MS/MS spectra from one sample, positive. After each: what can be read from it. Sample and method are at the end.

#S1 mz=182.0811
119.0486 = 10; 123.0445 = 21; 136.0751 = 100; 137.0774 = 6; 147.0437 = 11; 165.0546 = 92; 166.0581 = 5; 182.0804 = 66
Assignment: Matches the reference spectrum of Tyrosine. Formula C9H11NO3, ion [M+H]+, structure NC(Cc1ccc(O)cc1)C(=O)O. RT 37 s.
Peak formulas, by exact mass: 182.0804 = C9H12NO3+ (precursor); 165.0546 = C9H9O3+ (NH3 lost); 147.0437 = C9H7O2+ (H2O + NH3 lost); 136.0751 = C8H10NO+ (CH2O2 lost); 123.0445 = C7H7O2+ (C2H5NO lost); 119.0486 = C8H7O+ (CH5NO2 lost)

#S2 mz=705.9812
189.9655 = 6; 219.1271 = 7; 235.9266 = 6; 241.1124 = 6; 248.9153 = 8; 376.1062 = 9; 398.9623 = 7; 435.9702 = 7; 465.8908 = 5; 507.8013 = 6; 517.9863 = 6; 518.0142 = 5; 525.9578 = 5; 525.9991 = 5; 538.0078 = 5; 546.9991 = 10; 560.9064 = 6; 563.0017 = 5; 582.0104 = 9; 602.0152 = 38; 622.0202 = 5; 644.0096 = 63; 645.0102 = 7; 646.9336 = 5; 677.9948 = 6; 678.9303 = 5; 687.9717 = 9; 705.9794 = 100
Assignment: Ion C18H15FKN7O18P+; neutral C18H15FN7O18P, RDBE 15; structure open. RT 91 s.
Peak formulas, by exact mass: 705.9794 = C18H15FKN7O18P+ (precursor); 687.9717 = C18H13FKN7O17P+ (H2O lost); 646.9336 = C17H10FKN4O18P+ (CH5N3 lost); 622.0202 = C17H14FN7O16P+ (CHKO2 lost); 241.1124 = C15H14FN2+

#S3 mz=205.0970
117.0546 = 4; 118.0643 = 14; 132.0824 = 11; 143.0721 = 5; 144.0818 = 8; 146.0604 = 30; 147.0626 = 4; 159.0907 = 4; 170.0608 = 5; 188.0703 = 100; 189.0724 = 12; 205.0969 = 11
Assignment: Neutral formula C11H12N2O2 ([M+H]+); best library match Tryptophan, SMILES NC(Cc1c[nH]c2ccccc12)C(=O)O. The spectrum does not separate it from O=C(O)CNCc1c[nH]c2ccccc12. RT 130 s.
Peak formulas, by exact mass: 205.0969 = C11H13N2O2+ (precursor); 188.0703 = C11H10NO2+ (NH3 lost); 159.0907 = C10H11N2+ (CH2O2 lost); 146.0604 = C9H8NO+ (C2H5NO lost); 118.0643 = C8H8N+ (C3H5NO2 lost)

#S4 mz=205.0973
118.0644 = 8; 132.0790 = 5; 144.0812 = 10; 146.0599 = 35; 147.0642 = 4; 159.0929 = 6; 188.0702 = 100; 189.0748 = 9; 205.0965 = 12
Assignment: Neutral formula C11H12N2O2 ([M+H]+); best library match Tryptophan, SMILES NC(Cc1c[nH]c2ccccc12)C(=O)O. The spectrum does not separate it from O=C(O)CNCc1c[nH]c2ccccc12. RT 131 s.
Peak formulas, by exact mass: 205.0965 = C11H13N2O2+ (precursor); 188.0702 = C11H10NO2+ (NH3 lost); 146.0599 = C9H8NO+ (C2H5NO lost); 144.0812 = C10H10N+ (CH3NO2 lost); 118.0644 = C8H8N+ (C3H5NO2 lost)

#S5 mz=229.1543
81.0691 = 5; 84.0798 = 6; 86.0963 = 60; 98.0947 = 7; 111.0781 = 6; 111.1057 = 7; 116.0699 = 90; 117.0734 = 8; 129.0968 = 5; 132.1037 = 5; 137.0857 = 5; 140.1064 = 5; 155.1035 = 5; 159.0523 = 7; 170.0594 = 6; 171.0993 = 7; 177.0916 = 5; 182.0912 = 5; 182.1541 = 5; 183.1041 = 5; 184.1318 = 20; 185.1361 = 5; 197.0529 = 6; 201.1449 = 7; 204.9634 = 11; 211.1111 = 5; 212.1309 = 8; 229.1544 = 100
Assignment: Likely formula C11H20N2O3 ([M+H]+, ion C11H21N2O3+). Class: Carboxylic acids and derivatives. RT 132 s.
Peak formulas, by exact mass: 229.1544 = C11H21N2O3+ (precursor); 184.1318 = C10H18NO2+ (CH3NO lost); 140.1064 = C8H14NO+ (C3H7NO2 lost); 116.0699 = C5H10NO2+; 86.0963 = C5H12N+; 84.0798 = C5H10N+; 81.0691 = C6H9+

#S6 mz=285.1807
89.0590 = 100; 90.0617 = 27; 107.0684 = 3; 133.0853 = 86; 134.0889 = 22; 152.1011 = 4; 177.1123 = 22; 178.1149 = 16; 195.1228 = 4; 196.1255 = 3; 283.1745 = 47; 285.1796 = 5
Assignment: Composition C14H25N2O4+; not identified further. Another ion of the same compound would help confirm this. RT 147 s.

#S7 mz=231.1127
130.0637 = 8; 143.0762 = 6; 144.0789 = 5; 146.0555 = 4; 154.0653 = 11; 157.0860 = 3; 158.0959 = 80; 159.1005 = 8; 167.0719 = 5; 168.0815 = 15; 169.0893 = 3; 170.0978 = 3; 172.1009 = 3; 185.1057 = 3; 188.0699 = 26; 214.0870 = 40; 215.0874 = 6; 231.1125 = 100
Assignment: [M+H]+ of Tetrahydroharman-3-carboxylic acid (C13H14N2O2); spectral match. CC1NC(C(=O)O)Cc2c1[nH]c1ccccc21 Isomers are not excluded. RT 153 s.
Peak formulas, by exact mass: 231.1125 = C13H15N2O2+ (precursor); 188.0699 = C11H10NO2+ (C2H5N lost); 158.0959 = C11H12N+ (C2H3NO2 lost); 154.0653 = C11H8N+ (C2H7NO2 lost)

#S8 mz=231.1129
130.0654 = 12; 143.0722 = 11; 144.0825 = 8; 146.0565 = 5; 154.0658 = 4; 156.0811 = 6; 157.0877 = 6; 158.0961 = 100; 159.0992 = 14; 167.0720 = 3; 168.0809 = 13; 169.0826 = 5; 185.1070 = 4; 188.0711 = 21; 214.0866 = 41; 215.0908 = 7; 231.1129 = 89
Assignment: [M+H]+, C13H14N2O2, C1c2c([nH]c3ccccc23)C(C)NC1C(=O)O, Tetrahydroharman-3-carboxylic acid [level 2] A positional isomer or stereoisomer could give the same spectrum. RT 154 s.
Peak formulas, by exact mass: 231.1129 = C13H15N2O2+ (precursor); 214.0866 = C13H12NO2+ (NH3 lost); 185.1070 = C12H13N2+ (CH2O2 lost); 168.0809 = C12H10N+ (CH5NO2 lost); 158.0961 = C11H12N+ (C2H3NO2 lost); 143.0722 = C10H9N+•; 130.0654 = C9H8N+ indolylmethyl (quinolinium)

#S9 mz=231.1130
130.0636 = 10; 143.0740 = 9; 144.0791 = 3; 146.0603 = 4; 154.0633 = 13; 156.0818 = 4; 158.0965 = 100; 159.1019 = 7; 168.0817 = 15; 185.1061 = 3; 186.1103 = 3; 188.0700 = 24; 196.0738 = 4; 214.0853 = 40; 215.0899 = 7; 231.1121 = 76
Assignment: C13H14N2O2, seen as [M+H]+. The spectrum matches Tetrahydroharman-3-carboxylic acid, CC1NC(C(=O)O)Cc2c1[nH]c1ccccc21 (MSI level 2). Isomers are not excluded. RT 154 s.
Peak formulas, by exact mass: 231.1121 = C13H15N2O2+ (precursor); 214.0853 = C13H12NO2+ (NH3 lost); 188.0700 = C11H10NO2+ (C2H5N lost); 158.0965 = C11H12N+ (C2H3NO2 lost); 146.0603 = C9H8NO+ (C4H7NO lost)

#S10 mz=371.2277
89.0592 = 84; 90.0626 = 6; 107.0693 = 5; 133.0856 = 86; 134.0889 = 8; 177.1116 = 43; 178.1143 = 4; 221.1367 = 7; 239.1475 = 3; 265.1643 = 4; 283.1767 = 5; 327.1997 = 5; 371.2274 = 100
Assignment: Octaethylene glycol, OCCOCCOCCOCCOCCOCCOCCOCCO; C16H34O9, [M+H]+. No standard was run. RT 162 s.
Ranked candidates for C16H34O9 [M+H]+: Octaethylene glycol, OCCOCCOCCOCCOCCOCCOCCOCCO, p=0.91; not listed, p=0.09
Peak formulas, by exact mass: 371.2274 = C16H35O9+ (precursor); 327.1997 = C14H31O8+ (C2H4O lost); 265.1643 = C12H25O6+ (*CCOCCOCCOCCOCCOCCO); 177.1116 = C8H17O4+ (*CCOCCOCCOCCO); 133.0856 = C6H13O3+ (*CCOCCOCCO); 107.0693 = C4H11O3+ (*OCCOCCO); 89.0592 = C4H9O2+ (*CCOCCO)

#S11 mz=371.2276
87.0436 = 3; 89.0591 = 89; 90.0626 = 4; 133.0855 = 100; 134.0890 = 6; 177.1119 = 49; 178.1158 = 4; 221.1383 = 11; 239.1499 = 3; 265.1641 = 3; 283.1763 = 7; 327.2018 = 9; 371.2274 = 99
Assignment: Composition C16H35O9+; not identified further. RT 163 s.
Peak formulas, by exact mass: 371.2274 = C16H35O9+ (precursor); 221.1383 = C10H21O5+; 177.1119 = C8H17O4+; 133.0855 = C6H13O3+; 89.0591 = C4H9O2+

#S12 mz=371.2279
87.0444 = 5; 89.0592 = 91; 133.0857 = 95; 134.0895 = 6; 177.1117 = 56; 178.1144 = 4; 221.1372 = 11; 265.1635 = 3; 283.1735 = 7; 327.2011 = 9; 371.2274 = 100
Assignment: Composition C16H35O9+; not identified further. RT 165 s.
Peak formulas, by exact mass: 371.2274 = C16H35O9+ (precursor); 327.2011 = C14H31O8+ (C2H4O lost); 283.1735 = C12H27O7+ (C4H8O2 lost); 221.1372 = C10H21O5+; 177.1117 = C8H17O4+; 133.0857 = C6H13O3+; 89.0592 = C4H9O2+; 87.0444 = C4H7O2+

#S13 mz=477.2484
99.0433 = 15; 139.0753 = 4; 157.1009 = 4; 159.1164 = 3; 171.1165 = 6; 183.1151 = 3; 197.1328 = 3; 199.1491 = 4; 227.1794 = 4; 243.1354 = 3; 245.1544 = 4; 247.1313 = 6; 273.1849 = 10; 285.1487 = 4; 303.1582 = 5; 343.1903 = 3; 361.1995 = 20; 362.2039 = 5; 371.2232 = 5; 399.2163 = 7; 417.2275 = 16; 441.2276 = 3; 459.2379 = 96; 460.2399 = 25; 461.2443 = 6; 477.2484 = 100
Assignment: Likely formula C26H36O8 ([M+H]+, ion C26H37O8+). RT 211 s.
Peak formulas, by exact mass: 477.2484 = C26H37O8+ (precursor); 459.2379 = C26H35O7+ (H2O lost); 399.2163 = C24H31O5+ (C2H6O3 lost); 361.1995 = C21H29O5+; 303.1582 = C18H23O4+; 273.1849 = C18H25O2+; 247.1313 = C15H19O3+; 227.1794 = C17H23+; 171.1165 = C13H15+; 99.0433 = C5H7O2+

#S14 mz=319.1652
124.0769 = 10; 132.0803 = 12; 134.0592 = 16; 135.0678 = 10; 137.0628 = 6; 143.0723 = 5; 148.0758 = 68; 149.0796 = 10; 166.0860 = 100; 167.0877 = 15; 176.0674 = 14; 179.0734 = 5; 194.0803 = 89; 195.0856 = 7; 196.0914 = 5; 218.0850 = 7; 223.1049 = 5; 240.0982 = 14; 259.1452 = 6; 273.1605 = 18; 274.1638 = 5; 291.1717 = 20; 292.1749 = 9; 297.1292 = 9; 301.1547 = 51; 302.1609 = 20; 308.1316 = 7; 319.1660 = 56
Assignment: Likely formula C17H22N2O4 ([M+H]+, ion C17H23N2O4+). RT 212 s.
Peak formulas, by exact mass: 319.1660 = C17H23N2O4+ (precursor); 301.1547 = C17H21N2O3+ (H2O lost); 194.0803 = C10H12NO3+; 166.0860 = C9H12NO2+; 148.0758 = C9H10NO+; 135.0678 = C8H9NO+•; 134.0592 = C8H8NO+; 132.0803 = C9H10N+

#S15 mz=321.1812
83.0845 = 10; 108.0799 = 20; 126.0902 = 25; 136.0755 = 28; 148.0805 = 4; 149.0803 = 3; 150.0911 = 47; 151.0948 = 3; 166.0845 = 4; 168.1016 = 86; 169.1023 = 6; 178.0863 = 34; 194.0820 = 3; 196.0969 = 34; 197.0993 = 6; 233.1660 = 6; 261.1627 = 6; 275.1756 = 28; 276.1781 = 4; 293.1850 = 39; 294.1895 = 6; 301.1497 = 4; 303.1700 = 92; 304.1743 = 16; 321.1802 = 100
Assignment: Likely formula C17H24N2O4 ([M+H]+, ion C17H25N2O4+). RT 219 s.
Peak formulas, by exact mass: 321.1802 = C17H25N2O4+ (precursor); 303.1700 = C17H23N2O3+ (H2O lost); 293.1850 = C16H25N2O3+ (CO lost); 275.1756 = C16H23N2O2+ (CH2O2 lost); 196.0969 = C10H14NO3+; 178.0863 = C10H12NO2+; 168.1016 = C9H14NO2+; 150.0911 = C9H12NO+; 136.0755 = C8H10NO+; 126.0902 = C7H12NO+; 108.0799 = C7H10N+; 83.0845 = C6H11+

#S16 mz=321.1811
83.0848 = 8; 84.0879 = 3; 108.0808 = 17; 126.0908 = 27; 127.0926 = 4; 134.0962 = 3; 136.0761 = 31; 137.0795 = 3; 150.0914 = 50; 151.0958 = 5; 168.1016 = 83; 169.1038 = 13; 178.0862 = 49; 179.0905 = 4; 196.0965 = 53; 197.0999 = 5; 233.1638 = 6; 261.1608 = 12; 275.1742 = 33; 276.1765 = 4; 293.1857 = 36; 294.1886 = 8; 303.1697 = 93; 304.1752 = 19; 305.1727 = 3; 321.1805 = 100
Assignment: Composition C17H25N2O4+; not identified further. RT 220 s.
Peak formulas, by exact mass: 321.1805 = C17H25N2O4+ (precursor); 303.1697 = C17H23N2O3+ (H2O lost); 293.1857 = C16H25N2O3+ (CO lost); 275.1742 = C16H23N2O2+ (CH2O2 lost); 233.1638 = C14H21N2O+ (C3H4O3 lost); 196.0965 = C10H14NO3+; 178.0862 = C10H12NO2+; 168.1016 = C9H14NO2+; 150.0914 = C9H12NO+; 136.0761 = C8H10NO+; 126.0908 = C7H12NO+; 108.0808 = C7H10N+; 83.0848 = C6H11+

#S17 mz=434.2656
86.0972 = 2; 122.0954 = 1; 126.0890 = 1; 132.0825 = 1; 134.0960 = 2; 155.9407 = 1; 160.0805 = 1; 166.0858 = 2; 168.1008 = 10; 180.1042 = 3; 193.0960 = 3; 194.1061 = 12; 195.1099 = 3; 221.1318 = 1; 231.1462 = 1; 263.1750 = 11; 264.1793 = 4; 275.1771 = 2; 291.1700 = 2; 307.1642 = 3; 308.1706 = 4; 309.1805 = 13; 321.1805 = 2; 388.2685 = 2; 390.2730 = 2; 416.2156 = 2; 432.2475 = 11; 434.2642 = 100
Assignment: Composition C23H36N3O5+; not identified further. RT 222 s.
Peak formulas, by exact mass: 434.2642 = C23H36N3O5+ (precursor); 390.2730 = C22H36N3O3+ (CO2 lost); 321.1805 = C17H25N2O4+; 309.1805 = C16H25N2O4+; 307.1642 = C16H23N2O4+; 291.1700 = C16H23N2O3+; 263.1750 = C15H23N2O2+; 221.1318 = C17H17+; 193.0960 = C10H13N2O2+; 168.1008 = C9H14NO2+; 166.0858 = C9H12NO2+; 134.0960 = C9H12N+; 122.0954 = C8H12N+; 86.0972 = C5H12N+

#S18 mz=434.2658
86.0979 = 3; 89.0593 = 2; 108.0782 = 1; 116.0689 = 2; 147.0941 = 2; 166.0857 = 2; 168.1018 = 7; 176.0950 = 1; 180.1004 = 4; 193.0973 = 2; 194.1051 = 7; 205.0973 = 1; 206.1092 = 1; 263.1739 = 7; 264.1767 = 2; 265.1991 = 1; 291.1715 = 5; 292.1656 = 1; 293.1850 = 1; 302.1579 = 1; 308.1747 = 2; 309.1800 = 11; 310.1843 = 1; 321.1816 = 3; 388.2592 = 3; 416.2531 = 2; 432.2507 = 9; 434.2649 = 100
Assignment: Composition C23H36N3O5+; not identified further. RT 223 s.
Peak formulas, by exact mass: 434.2649 = C23H36N3O5+ (precursor); 416.2531 = C23H34N3O4+ (H2O lost); 388.2592 = C22H34N3O3+ (CH2O2 lost); 309.1800 = C16H25N2O4+; 293.1850 = C16H25N2O3+; 292.1656 = C15H22N3O3+; 263.1739 = C15H23N2O2+; 205.0973 = C11H13N2O2+; 194.1051 = C10H14N2O2+•; 193.0973 = C10H13N2O2+; 180.1004 = C10H14NO2+; 168.1018 = C9H14NO2+; 166.0857 = C9H12NO2+

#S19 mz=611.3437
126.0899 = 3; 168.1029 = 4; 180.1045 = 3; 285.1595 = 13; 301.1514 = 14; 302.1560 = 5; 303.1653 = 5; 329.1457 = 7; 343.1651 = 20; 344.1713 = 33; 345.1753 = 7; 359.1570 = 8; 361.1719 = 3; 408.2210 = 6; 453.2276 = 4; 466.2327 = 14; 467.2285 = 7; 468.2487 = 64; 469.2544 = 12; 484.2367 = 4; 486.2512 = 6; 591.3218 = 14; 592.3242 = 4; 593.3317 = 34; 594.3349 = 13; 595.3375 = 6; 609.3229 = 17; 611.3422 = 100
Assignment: Likely formula C33H46N4O7 ([M+H]+, ion C33H47N4O7+). RT 224 s.
Ranked candidates for C33H46N4O7 [M+H]+: CCC1C(C=C2NC(Cc3[nH]c(CC4NC(=O)C(C(C)O)=C4C)c(C)c3CCC(=O)O)=C(CCC(=O)O)C2C)NC(=O)C1C, p=0.06; CC=C1C(O)NC(Cc2[nH]c(C=c3[nH]c(=C(O)C4NC(=O)C(C)C4CC)c(C)c3CCC(=O)O)c(CCC(=O)O)c2C)C1C, p=0.06; not listed, p=0.88
Peak formulas, by exact mass: 611.3422 = C33H47N4O7+ (precursor); 593.3317 = C33H45N4O6+ (H2O lost); 468.2487 = C26H34N3O5+; 467.2285 = C25H31N4O5+; 466.2327 = C26H32N3O5+; 344.1713 = C19H24N2O4+•; 343.1651 = C19H23N2O4+; 329.1457 = C15H23NO7+•; 303.1653 = C12H23N4O5+; 301.1514 = C14H23NO6+•; 285.1595 = C17H21N2O2+

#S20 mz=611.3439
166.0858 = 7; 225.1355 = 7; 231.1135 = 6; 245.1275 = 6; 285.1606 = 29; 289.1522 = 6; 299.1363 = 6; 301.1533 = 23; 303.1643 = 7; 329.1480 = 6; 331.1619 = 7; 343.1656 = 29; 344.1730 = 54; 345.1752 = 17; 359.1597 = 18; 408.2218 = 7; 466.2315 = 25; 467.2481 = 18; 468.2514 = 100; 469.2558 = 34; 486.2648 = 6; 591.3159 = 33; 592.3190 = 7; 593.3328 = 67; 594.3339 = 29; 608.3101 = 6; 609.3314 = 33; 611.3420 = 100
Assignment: Likely formula C33H46N4O7 ([M+H]+, ion C33H47N4O7+). RT 225 s.
Ranked candidates for C33H46N4O7 [M+H]+: CCC1C(C=C2NC(Cc3[nH]c(CC4NC(=O)C(C(C)O)=C4C)c(C)c3CCC(=O)O)=C(CCC(=O)O)C2C)NC(=O)C1C, p=0.06; CC=C1C(O)NC(Cc2[nH]c(C=c3[nH]c(=C(O)C4NC(=O)C(C)C4CC)c(C)c3CCC(=O)O)c(CCC(=O)O)c2C)C1C, p=0.06; not listed, p=0.88
Peak formulas, by exact mass: 611.3420 = C33H47N4O7+ (precursor); 593.3328 = C33H45N4O6+ (H2O lost); 468.2514 = C31H34NO3+; 467.2481 = C22H35N4O7+; 466.2315 = C26H32N3O5+; 359.1597 = C19H23N2O5+; 344.1730 = C19H24N2O4+•; 329.1480 = C18H21N2O4+; 301.1533 = C17H21N2O3+; 245.1275 = C14H17N2O2+; 166.0858 = C9H12NO2+

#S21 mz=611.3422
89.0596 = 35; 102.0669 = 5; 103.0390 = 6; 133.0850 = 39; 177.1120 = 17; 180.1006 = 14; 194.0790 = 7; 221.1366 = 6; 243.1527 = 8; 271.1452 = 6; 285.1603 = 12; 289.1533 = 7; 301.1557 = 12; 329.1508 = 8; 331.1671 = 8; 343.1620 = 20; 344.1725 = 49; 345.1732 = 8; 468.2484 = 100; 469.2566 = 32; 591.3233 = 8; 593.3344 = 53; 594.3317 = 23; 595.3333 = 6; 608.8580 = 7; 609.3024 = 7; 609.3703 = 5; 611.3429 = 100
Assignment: Likely formula C33H46N4O7 ([M+H]+, ion C33H47N4O7+). RT 227 s.
Peak formulas, by exact mass: 611.3429 = C33H47N4O7+ (precursor); 469.2566 = C28H37O6+; 468.2484 = C26H34N3O5+; 344.1725 = C19H24N2O4+•; 343.1620 = C16H25NO7+•; 301.1557 = C20H19N3+•; 289.1533 = C16H21N2O3+; 180.1006 = C10H14NO2+; 103.0390 = C4H7O3+

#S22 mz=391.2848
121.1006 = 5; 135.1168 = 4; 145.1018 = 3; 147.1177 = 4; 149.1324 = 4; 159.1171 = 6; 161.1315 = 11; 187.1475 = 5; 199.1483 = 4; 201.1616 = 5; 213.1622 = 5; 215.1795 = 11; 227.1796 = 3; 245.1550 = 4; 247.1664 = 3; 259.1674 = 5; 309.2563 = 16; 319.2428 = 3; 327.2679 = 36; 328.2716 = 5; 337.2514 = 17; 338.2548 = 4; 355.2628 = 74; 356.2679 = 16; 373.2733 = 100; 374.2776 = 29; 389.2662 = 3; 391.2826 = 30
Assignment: Composition C24H39O4+; not identified further. RT 302 s.
Peak formulas, by exact mass: 391.2826 = C24H39O4+ (precursor); 373.2733 = C24H37O3+ (H2O lost); 355.2628 = C24H35O2+ (2 H2O lost); 337.2514 = C24H33O+ (3 H2O lost); 327.2679 = C23H35O+ (CH2O2 + H2O lost); 309.2563 = C23H33+ (CH6O4 lost); 215.1795 = C16H23+; 213.1622 = C16H21+; 187.1475 = C14H19+; 161.1315 = C12H17+; 159.1171 = C12H15+; 121.1006 = C9H13+

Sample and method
Sample origin: Homo sapiens
Acquired on: maXis
Study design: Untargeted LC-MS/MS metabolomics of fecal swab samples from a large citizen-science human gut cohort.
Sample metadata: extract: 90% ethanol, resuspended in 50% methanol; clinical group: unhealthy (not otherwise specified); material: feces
Title: AmericanGut3K dataset
